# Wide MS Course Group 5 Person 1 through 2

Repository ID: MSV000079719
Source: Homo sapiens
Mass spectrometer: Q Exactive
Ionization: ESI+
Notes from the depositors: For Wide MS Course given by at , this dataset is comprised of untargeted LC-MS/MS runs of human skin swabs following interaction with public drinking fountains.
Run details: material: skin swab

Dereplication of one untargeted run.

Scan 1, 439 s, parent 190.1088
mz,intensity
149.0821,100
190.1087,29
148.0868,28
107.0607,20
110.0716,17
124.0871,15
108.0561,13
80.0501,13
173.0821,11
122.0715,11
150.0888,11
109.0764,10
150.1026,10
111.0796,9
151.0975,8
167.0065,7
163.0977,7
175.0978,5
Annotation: The ion is C9H12N5+. Confidence 0.97.
Peak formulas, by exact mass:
- 190.1087 C9H12N5+ (precursor)
- 173.0821 C9H9N4+ loss of NH3
- 163.0977 C8H11N4+ loss of HCN
- 151.0975 C7H11N4+ loss of C2HN
- 150.1026 C8H12N3+ loss of CN2
- 149.0821 C7H9N4+ loss of C2H3N
- 148.0868 C8H10N3+ loss of CH2N2
- 124.0871 C6H10N3+ loss of C3H2N2
- 122.0715 C6H8N3+ loss of C3H4N2
- 110.0716 C5H8N3+ loss of C4H4N2
- 109.0764 C6H9N2+ loss of C3H3N3
- 108.0561 C5H6N3+ loss of C4H6N2
- 107.0607 C6H7N2+ loss of C3H5N3
- 80.0501 C5H6N+ loss of C4H6N4

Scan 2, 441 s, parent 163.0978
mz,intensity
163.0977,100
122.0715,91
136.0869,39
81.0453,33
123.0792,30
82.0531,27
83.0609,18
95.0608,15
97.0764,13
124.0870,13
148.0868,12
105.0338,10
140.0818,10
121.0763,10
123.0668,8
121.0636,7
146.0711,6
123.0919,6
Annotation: The ion is C8H11N4+. Confidence 1.00.
Peak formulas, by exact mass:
- 163.0977 C8H11N4+ (precursor)
- 146.0711 C8H8N3+ loss of NH3
- 136.0869 C7H10N3+ loss of HCN
- 124.0870 C6H10N3+ loss of C2HN
- 122.0715 C6H8N3+ loss of C2H3N
- 121.0763 C7H9N2+ loss of CH2N2
- 97.0764 C5H9N2+ loss of C3H2N2
- 95.0608 C5H7N2+ loss of C3H4N2
- 83.0609 C4H7N2+ loss of C4H4N2
- 81.0453 C4H5N2+ loss of C4H6N2

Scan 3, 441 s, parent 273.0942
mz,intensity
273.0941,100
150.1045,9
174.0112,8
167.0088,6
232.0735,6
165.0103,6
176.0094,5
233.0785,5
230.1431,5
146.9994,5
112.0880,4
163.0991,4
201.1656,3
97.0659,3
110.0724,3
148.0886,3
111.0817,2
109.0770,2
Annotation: Not annotated.

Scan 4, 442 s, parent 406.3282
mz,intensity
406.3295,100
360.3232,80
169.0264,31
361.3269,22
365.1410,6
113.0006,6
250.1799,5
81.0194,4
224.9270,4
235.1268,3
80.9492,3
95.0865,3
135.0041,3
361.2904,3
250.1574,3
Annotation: No annotation.

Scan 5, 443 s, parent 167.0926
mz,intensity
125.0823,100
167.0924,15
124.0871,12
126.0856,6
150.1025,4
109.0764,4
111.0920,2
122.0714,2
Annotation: The ion is C7H11N4O+. Likely class: Organonitrogen compounds. Confidence 0.98.
Peak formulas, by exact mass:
- 167.0924 C7H11N4O+ (precursor)
- 125.0823 C5H9N4+ loss of C2H2O
- 124.0871 C6H10N3+ loss of HNCO

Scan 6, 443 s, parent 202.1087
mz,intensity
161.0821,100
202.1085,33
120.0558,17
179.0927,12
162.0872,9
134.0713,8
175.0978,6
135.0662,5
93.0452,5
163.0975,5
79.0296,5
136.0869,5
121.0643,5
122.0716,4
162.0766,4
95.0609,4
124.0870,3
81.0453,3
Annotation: The ion is C10H12N5+. Confidence 0.99.
Peak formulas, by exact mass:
- 202.1085 C10H12N5+ (precursor)
- 175.0978 C9H11N4+ loss of HCN
- 163.0975 C8H11N4+ loss of C2HN
- 162.0766 C7H8N5+ loss of C3H4
- 161.0821 C8H9N4+ loss of C2H3N
- 136.0869 C7H10N3+ loss of C3H2N2
- 134.0713 C7H8N3+ loss of C3H4N2
- 122.0716 C6H8N3+ loss of C4H4N2
- 120.0558 C6H6N3+ loss of C4H6N2
- 95.0609 C5H7N2+ loss of C5H5N3
- 93.0452 C5H5N2+ loss of C5H7N3
- 79.0296 C4H3N2+ loss of C6H9N3

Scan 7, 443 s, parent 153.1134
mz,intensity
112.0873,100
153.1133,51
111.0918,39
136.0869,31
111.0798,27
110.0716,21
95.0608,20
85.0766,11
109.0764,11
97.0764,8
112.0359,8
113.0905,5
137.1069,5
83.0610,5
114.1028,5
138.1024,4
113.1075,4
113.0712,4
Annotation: The ion is C7H13N4+. Confidence 1.00.
Peak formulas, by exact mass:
- 153.1133 C7H13N4+ (precursor)
- 136.0869 C7H10N3+ loss of NH3
- 114.1028 C5H12N3+ loss of C2HN
- 112.0873 C5H10N3+ loss of C2H3N
- 111.0918 C6H11N2+ loss of CH2N2
- 110.0716 C5H8N3+ loss of C2H5N
- 109.0764 C6H9N2+ loss of CH4N2
- 97.0764 C5H9N2+ loss of C2H4N2
- 95.0608 C5H7N2+ loss of C2H6N2
- 85.0766 C4H9N2+ loss of C3H4N2
- 83.0610 C4H7N2+ loss of C3H6N2

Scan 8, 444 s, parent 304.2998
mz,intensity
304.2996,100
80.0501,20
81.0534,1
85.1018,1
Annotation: [M]+ of C21H38N: Cetylpyridinium, CCCCCCCCCCCCCCCC[n+]1ccccc1, or an isomer much like it. Likely class: Pyridines and derivatives. Confidence 0.97.
Chance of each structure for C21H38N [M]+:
- Cetylpyridinium, CCCCCCCCCCCCCCCC[n+]1ccccc1 97%
- not listed 3%
Peak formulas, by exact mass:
- 304.2996 C21H38N+ (precursor)
- 80.0501 C5H6N+

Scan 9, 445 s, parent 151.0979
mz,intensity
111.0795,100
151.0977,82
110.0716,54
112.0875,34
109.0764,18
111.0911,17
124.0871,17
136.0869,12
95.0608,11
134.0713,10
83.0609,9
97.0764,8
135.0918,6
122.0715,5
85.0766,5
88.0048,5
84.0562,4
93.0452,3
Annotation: The ion is C7H11N4+. Confidence 0.99.
Peak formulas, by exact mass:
- 151.0977 C7H11N4+ (precursor)
- 134.0713 C7H8N3+ loss of NH3
- 124.0871 C6H10N3+ loss of HCN
- 122.0715 C6H8N3+ loss of CH3N
- 112.0875 C5H10N3+ loss of C2HN
- 111.0911 C6H11N2+ loss of CN2
- 110.0716 C5H8N3+ loss of C2H3N
- 109.0764 C6H9N2+ loss of CH2N2
- 97.0764 C5H9N2+ loss of C2H2N2
- 95.0608 C5H7N2+ loss of C2H4N2
- 85.0766 C4H9N2+ loss of C3H2N2
- 83.0609 C4H7N2+ loss of C3H4N2

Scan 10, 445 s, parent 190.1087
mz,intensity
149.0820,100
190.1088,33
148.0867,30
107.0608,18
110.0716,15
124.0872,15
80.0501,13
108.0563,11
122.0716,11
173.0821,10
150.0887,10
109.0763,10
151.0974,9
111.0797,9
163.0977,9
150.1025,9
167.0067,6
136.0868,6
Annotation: The ion is C9H12N5+. Confidence 0.97.
Peak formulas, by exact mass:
- 190.1088 C9H12N5+ (precursor)
- 173.0821 C9H9N4+ loss of NH3
- 163.0977 C8H11N4+ loss of HCN
- 151.0974 C7H11N4+ loss of C2HN
- 150.1025 C8H12N3+ loss of CN2
- 149.0820 C7H9N4+ loss of C2H3N
- 148.0867 C8H10N3+ loss of CH2N2
- 136.0868 C7H10N3+ loss of C2H2N2
- 124.0872 C6H10N3+ loss of C3H2N2
- 122.0716 C6H8N3+ loss of C3H4N2
- 110.0716 C5H8N3+ loss of C4H4N2
- 109.0763 C6H9N2+ loss of C3H3N3
- 108.0563 C5H6N3+ loss of C4H6N2
- 107.0608 C6H7N2+ loss of C3H5N3
- 80.0501 C5H6N+ loss of C4H6N4

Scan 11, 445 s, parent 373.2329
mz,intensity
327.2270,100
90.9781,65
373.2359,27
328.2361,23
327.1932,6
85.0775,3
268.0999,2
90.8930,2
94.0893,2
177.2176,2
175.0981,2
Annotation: No confident match or formula.

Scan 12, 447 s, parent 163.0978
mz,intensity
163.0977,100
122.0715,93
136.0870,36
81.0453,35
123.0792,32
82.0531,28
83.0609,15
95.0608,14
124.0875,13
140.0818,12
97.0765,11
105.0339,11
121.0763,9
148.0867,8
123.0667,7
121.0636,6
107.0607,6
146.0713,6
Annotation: The ion is C8H11N4+. Confidence 1.00.
Peak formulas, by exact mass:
- 163.0977 C8H11N4+ (precursor)
- 146.0713 C8H8N3+ loss of NH3
- 136.0870 C7H10N3+ loss of HCN
- 124.0875 C6H10N3+ loss of C2HN
- 122.0715 C6H8N3+ loss of C2H3N
- 121.0763 C7H9N2+ loss of CH2N2
- 107.0607 C6H7N2+ loss of C2H4N2
- 97.0765 C5H9N2+ loss of C3H2N2
- 95.0608 C5H7N2+ loss of C3H4N2
- 83.0609 C4H7N2+ loss of C4H4N2
- 81.0453 C4H5N2+ loss of C4H6N2

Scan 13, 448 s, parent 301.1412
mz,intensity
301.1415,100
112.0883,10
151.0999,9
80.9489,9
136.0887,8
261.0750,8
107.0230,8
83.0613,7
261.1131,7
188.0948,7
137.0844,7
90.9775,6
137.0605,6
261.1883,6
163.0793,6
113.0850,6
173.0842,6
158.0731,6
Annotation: Not annotated.

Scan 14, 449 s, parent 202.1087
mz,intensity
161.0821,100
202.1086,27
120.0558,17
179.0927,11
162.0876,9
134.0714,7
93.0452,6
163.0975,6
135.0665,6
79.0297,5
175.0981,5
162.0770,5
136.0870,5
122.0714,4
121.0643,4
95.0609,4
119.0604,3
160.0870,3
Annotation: The ion is C10H12N5+. Confidence 0.99.
Peak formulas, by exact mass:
- 202.1086 C10H12N5+ (precursor)
- 175.0981 C9H11N4+ loss of HCN
- 163.0975 C8H11N4+ loss of C2HN
- 162.0770 C7H8N5+ loss of C3H4
- 161.0821 C8H9N4+ loss of C2H3N
- 136.0870 C7H10N3+ loss of C3H2N2
- 134.0714 C7H8N3+ loss of C3H4N2
- 122.0714 C6H8N3+ loss of C4H4N2
- 120.0558 C6H6N3+ loss of C4H6N2
- 93.0452 C5H5N2+ loss of C5H7N3
- 79.0297 C4H3N2+ loss of C6H9N3

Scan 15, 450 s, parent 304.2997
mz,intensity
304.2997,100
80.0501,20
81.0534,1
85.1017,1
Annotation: [M]+ of C21H38N: Cetylpyridinium, CCCCCCCCCCCCCCCC[n+]1ccccc1, or an isomer much like it. Likely class: Pyridines and derivatives. Confidence 0.97.
Chance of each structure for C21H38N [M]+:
- Cetylpyridinium, CCCCCCCCCCCCCCCC[n+]1ccccc1 97%
- not listed 3%
Peak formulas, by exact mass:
- 304.2997 C21H38N+ (precursor)
- 80.0501 C5H6N+

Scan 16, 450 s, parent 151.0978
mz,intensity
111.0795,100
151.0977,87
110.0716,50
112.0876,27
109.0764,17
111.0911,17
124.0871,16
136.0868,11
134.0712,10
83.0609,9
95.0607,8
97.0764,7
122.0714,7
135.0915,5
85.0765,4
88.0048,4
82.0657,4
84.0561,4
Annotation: The ion is C7H11N4+. Confidence 0.99.
Peak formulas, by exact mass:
- 151.0977 C7H11N4+ (precursor)
- 134.0712 C7H8N3+ loss of NH3
- 124.0871 C6H10N3+ loss of HCN
- 122.0714 C6H8N3+ loss of CH3N
- 112.0876 C5H10N3+ loss of C2HN
- 111.0911 C6H11N2+ loss of CN2
- 110.0716 C5H8N3+ loss of C2H3N
- 109.0764 C6H9N2+ loss of CH2N2
- 97.0764 C5H9N2+ loss of C2H2N2
- 95.0607 C5H7N2+ loss of C2H4N2
- 85.0765 C4H9N2+ loss of C3H2N2
- 83.0609 C4H7N2+ loss of C3H4N2

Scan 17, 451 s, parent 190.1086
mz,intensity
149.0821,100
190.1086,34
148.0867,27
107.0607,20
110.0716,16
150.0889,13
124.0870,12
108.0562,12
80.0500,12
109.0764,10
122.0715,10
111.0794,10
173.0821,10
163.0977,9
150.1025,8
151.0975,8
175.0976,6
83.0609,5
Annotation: The ion is C9H12N5+. Confidence 0.97.
Peak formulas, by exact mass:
- 190.1086 C9H12N5+ (precursor)
- 173.0821 C9H9N4+ loss of NH3
- 163.0977 C8H11N4+ loss of HCN
- 151.0975 C7H11N4+ loss of C2HN
- 150.1025 C8H12N3+ loss of CN2
- 149.0821 C7H9N4+ loss of C2H3N
- 148.0867 C8H10N3+ loss of CH2N2
- 124.0870 C6H10N3+ loss of C3H2N2
- 122.0715 C6H8N3+ loss of C3H4N2
- 110.0716 C5H8N3+ loss of C4H4N2
- 109.0764 C6H9N2+ loss of C3H3N3
- 108.0562 C5H6N3+ loss of C4H6N2
- 107.0607 C6H7N2+ loss of C3H5N3
- 83.0609 C4H7N2+ loss of C5H5N3
- 80.0500 C5H6N+ loss of C4H6N4

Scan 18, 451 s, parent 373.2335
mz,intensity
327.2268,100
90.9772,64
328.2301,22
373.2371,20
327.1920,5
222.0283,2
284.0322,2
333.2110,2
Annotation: No annotation.

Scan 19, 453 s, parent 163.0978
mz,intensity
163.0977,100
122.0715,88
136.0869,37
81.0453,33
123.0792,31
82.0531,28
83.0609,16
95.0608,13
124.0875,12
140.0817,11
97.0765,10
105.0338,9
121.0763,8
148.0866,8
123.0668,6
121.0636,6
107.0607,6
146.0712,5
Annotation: The ion is C8H11N4+. Confidence 1.00.
Peak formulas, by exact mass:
- 163.0977 C8H11N4+ (precursor)
- 146.0712 C8H8N3+ loss of NH3
- 136.0869 C7H10N3+ loss of HCN
- 124.0875 C6H10N3+ loss of C2HN
- 122.0715 C6H8N3+ loss of C2H3N
- 121.0763 C7H9N2+ loss of CH2N2
- 107.0607 C6H7N2+ loss of C2H4N2
- 97.0765 C5H9N2+ loss of C3H2N2
- 95.0608 C5H7N2+ loss of C3H4N2
- 83.0609 C4H7N2+ loss of C4H4N2
- 81.0453 C4H5N2+ loss of C4H6N2

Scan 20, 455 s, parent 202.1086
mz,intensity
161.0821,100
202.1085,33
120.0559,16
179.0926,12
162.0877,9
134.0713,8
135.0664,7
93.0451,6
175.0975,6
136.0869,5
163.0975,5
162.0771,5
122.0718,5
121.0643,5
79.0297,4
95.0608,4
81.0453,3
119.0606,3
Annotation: The ion is C10H12N5+. Confidence 0.99.
Peak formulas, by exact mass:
- 202.1085 C10H12N5+ (precursor)
- 175.0975 C9H11N4+ loss of HCN
- 163.0975 C8H11N4+ loss of C2HN
- 162.0771 C7H8N5+ loss of C3H4
- 161.0821 C8H9N4+ loss of C2H3N
- 136.0869 C7H10N3+ loss of C3H2N2
- 134.0713 C7H8N3+ loss of C3H4N2
- 122.0718 C6H8N3+ loss of C4H4N2
- 120.0559 C6H6N3+ loss of C4H6N2
- 95.0608 C5H7N2+ loss of C5H5N3
- 93.0451 C5H5N2+ loss of C5H7N3
- 79.0297 C4H3N2+ loss of C6H9N3
